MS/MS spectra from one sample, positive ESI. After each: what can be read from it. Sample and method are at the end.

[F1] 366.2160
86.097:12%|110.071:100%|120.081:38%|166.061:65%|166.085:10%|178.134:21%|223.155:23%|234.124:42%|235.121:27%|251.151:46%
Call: Likely formula C17H27N5O4 ([M+H]+, ion C17H28N5O4+). RT = 67 s.
Structure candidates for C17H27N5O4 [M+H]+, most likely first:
- 0.47 CC(C)CC(N)C(=O)NC(Cc1cnc[nH]1)C(=O)N1CCCC1C(=O)O
- 0.11 CCC(C)C(N)C(=O)NC(Cc1cnc[nH]1)C(=O)N1CCCC1C(=O)O
- 0.42 other
Peak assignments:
- 86.097 C5H12N+
- 110.071 C5H8N3+
- 120.081 C8H10N+
- 166.061 C7H8N3O2+
- 178.134 C10H16N3+
- 223.155 C11H19N4O+
- 234.124 C12H16N3O2+
- 235.121 C13H17NO3+•
- 251.151 C12H19N4O2+

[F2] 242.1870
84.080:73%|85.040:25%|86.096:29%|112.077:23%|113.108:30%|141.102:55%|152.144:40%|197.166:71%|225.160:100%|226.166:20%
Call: Likely formula C12H23N3O2 ([M+H]+, ion C12H24N3O2+). RT = 81 s.
Structure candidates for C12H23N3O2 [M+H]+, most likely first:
- 0.40 3-(4-aminobutyl)-6-(2-methylpropyl)piperazine-2,5-dione, CC(C)CC1NC(=O)C(CCCCN)NC1=O
- 0.10 3-(4-aminobutyl)-6-[(2S)-butan-2-yl]piperazine-2,5-dione, CCC(C)C1NC(=O)C(CCCCN)NC1=O (in silico)
- 0.50 other
Peak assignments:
- 84.080 C5H10N+
- 85.040 C3H5N2O+
- 86.096 C5H12N+
- 112.077 C6H10NO+
- 113.108 C6H13N2+
- 141.102 C7H13N2O+
- 152.144 C10H18N+ loss of C2H6N2O2
- 197.166 C11H21N2O+ loss of CH3NO
- 225.160 C12H21N2O2+ loss of NH3

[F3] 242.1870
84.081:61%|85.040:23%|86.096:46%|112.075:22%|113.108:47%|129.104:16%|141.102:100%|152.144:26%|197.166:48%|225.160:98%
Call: Likely formula C12H23N3O2 ([M+H]+, ion C12H24N3O2+). RT = 82 s.
Structure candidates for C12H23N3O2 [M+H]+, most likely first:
- 0.40 3-(4-aminobutyl)-6-(2-methylpropyl)piperazine-2,5-dione, CC(C)CC1NC(=O)C(CCCCN)NC1=O
- 0.10 3-(4-aminobutyl)-6-[(2S)-butan-2-yl]piperazine-2,5-dione, CCC(C)C1NC(=O)C(CCCCN)NC1=O (in silico)
- 0.50 other
Peak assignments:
- 84.081 C5H10N+
- 85.040 C3H5N2O+
- 86.096 C5H12N+
- 112.075 C6H10NO+
- 113.108 C6H13N2+
- 141.102 C7H13N2O+
- 152.144 C10H18N+ loss of C2H6N2O2
- 197.166 C11H21N2O+ loss of CH3NO
- 225.160 C12H21N2O2+ loss of NH3

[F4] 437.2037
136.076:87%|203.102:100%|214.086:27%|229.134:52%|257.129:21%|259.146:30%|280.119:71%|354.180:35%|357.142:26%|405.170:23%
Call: Likely formula C20H28N4O7 ([M+H]+, ion C20H29N4O7+). RT = 89 s.
Peak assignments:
- 136.076 C8H10NO+
- 203.102 C8H15N2O4+
- 214.086 C13H12NO2+
- 229.134 C14H17N2O+
- 257.129 C15H17N2O2+
- 259.146 C15H19N2O2+
- 280.119 C14H18NO5+
- 357.142 C14H21N4O7+ loss of C6H8

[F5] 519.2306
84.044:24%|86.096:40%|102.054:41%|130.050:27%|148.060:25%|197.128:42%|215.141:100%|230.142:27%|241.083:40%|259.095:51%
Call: Likely formula C21H34N4O11 ([M+H]+, ion C21H35N4O11+). RT = 106 s.
Structure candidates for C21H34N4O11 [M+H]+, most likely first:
- 0.15 CC(C)CC(NC(=O)C(N)CCC(=O)O)C(=O)NC(CCC(=O)O)C(=O)NC(CCC(=O)O)C(=O)O (in silico)
- 0.85 other
Peak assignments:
- 84.044 C4H6NO+
- 86.096 C5H12N+
- 130.050 C5H8NO3+
- 148.060 C5H10NO4+
- 197.128 C10H17N2O2+
- 215.141 C13H17N3+•
- 230.142 C14H18N2O+•
- 241.083 C10H13N2O5+
- 259.095 C13H13N3O3+•

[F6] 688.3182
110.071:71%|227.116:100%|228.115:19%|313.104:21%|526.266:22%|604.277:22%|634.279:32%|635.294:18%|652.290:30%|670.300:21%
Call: Formula C35H39F2N9O4 ([M+H]+), rings plus double bonds: 20. No structure assigned. RT = 108 s.
Peak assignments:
- 110.071 C5H8N3+
- 634.279 C35H35FN8O3+•
- 652.290 C35H37FN8O4+•

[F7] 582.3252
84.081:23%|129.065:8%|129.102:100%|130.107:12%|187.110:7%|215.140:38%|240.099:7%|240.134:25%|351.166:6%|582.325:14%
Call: Likely formula C26H43N7O8 ([M+H]+, ion C26H44N7O8+). RT = 113 s.
Peak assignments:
- 84.081 C5H10N+
- 129.102 C6H13N2O+
- 215.140 C10H19N2O3+
- 240.134 C11H18N3O3+
- 351.166 C16H23N4O5+
- 582.325 precursor

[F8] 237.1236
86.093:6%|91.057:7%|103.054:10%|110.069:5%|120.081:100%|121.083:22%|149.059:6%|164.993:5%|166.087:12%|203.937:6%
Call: Likely formula C12H16N2O3 ([M+H]+, ion C12H17N2O3+). RT = 116 s.
Structure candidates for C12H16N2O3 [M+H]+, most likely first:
- 0.22 beta-Ala-Phe, NCCC(=O)NC(Cc1ccccc1)C(=O)O
- 0.07 Ala-phe, CC(N)C(=O)NC(Cc1ccccc1)C(=O)O
- 0.04 2-(ethylcarbamoylamino)-3-phenylpropanoic acid, CCNC(=O)NC(Cc1ccccc1)C(=O)O
- 0.67 other
Peak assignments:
- 103.054 C8H7+
- 120.081 C8H10N+
- 149.059 C9H9O2+ loss of C3H8N2O
- 166.087 C9H12NO2+ loss of C3H5NO

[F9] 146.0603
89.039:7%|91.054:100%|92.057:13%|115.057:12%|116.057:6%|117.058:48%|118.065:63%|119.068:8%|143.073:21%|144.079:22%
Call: Composition C9H8NO+; not identified further. Likely class: Indoles and derivatives. Possibly formed in the source. RT = 117 s.
Peak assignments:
- 89.039 C7H5+ loss of C2H3NO
- 91.054 C7H7+ loss of C2HNO
- 117.058 C8H7N+•
- 118.065 C8H8N+ loss of CO

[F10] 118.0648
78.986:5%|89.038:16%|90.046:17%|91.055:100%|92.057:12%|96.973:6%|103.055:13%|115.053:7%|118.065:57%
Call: Composition C8H8N+; not identified further. RT = 118 s.
Peak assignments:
- 89.038 C7H5+ loss of CH3N
- 90.046 C7H6+•
- 91.055 C7H7+ loss of HCN
- 118.065 precursor

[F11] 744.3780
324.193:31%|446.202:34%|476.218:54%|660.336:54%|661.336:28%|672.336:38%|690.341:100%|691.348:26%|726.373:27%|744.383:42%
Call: C42H47FN9O3+ fits the precursor and fragments; [M+H]+ of C42H46FN9O3. Structure not assigned. RT = 120 s.
Peak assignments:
- 446.202 C30H25FN3+
- 660.336 C40H43FN5O3+ loss of C2H4N4
- 691.348 C42H43N8O2+ loss of H4FNO
- 726.373 C42H45FN9O2+ loss of H2O
- 744.383 precursor

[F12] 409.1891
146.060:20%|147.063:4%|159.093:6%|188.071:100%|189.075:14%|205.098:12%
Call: Composition C22H25N4O4+; not identified further. RT = 121 s.
Structure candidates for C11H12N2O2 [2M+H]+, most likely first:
- 0.30 Tryptophan, NC(Cc1c[nH]c2ccccc12)C(=O)O
- 0.70 other
Peak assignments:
- 146.060 C9H8NO+
- 159.093 C10H11N2+
- 188.071 C11H10NO2+
- 205.098 C11H13N2O2+

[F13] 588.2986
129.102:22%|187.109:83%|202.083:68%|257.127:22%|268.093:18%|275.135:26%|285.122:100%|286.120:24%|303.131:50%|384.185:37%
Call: Likely formula C24H41N7O10 ([M+H]+, ion C24H42N7O10+). RT = 122 s.
Peak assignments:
- 129.102 C6H13N2O+
- 268.093 C11H14N3O5+
- 275.135 C10H19N4O5+
- 286.120 C15H16N3O3+

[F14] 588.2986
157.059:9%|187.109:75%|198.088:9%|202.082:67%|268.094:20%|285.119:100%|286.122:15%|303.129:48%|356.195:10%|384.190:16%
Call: Likely formula C24H41N7O10 ([M+H]+, ion C24H42N7O10+). RT = 127 s.
Peak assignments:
- 187.109 C8H15N2O3+
- 198.088 C8H12N3O3+
- 202.082 C7H12N3O4+
- 384.190 C16H26N5O6+

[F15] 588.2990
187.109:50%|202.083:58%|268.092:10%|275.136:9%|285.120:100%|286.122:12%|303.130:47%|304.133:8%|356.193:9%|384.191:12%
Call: Likely formula C24H41N7O10 ([M+H]+, ion C24H42N7O10+). RT = 127 s.
Peak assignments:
- 268.092 C11H14N3O5+
- 275.136 C10H19N4O5+
- 384.191 C21H26N3O4+

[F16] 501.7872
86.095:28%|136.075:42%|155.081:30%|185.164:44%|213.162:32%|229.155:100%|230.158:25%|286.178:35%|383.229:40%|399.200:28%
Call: No confident match or formula. RT = 199 s

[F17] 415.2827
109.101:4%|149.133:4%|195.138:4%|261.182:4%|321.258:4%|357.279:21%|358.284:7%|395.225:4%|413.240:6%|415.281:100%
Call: Composition C24H40NaO4+; not identified further. Likely class: Steroids and steroid derivatives. RT = 352 s.
Peak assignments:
- 109.101 C8H13+
- 149.133 C11H17+
- 195.138 C12H19O2+
- 261.182 C15H26NaO2+
- 415.281 precursor

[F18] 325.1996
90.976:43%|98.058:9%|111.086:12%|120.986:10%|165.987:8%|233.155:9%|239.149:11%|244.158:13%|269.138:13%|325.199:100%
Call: Unknown. RT = 401 s

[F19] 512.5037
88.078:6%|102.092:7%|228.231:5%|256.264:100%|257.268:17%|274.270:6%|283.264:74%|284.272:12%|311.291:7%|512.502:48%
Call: Composition C32H66NO3+; not identified further. RT = 405 s.
Peak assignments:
- 102.092 C5H12NO+
- 256.264 C16H34NO+
- 283.264 C18H35O2+
- 512.502 precursor

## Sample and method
Sample origin: Cutibacterium acnes
MS platform: maXis
Sample: strain: Propionibacterium acnes HL007PA1; medium: reinforced clostridial medium with bile salts; method: polar C18 reverse phase, positive ESI, maXis Q-ToF; extract: methanol; material: bacterial culture; time: 72 h anaerobic incubation
Data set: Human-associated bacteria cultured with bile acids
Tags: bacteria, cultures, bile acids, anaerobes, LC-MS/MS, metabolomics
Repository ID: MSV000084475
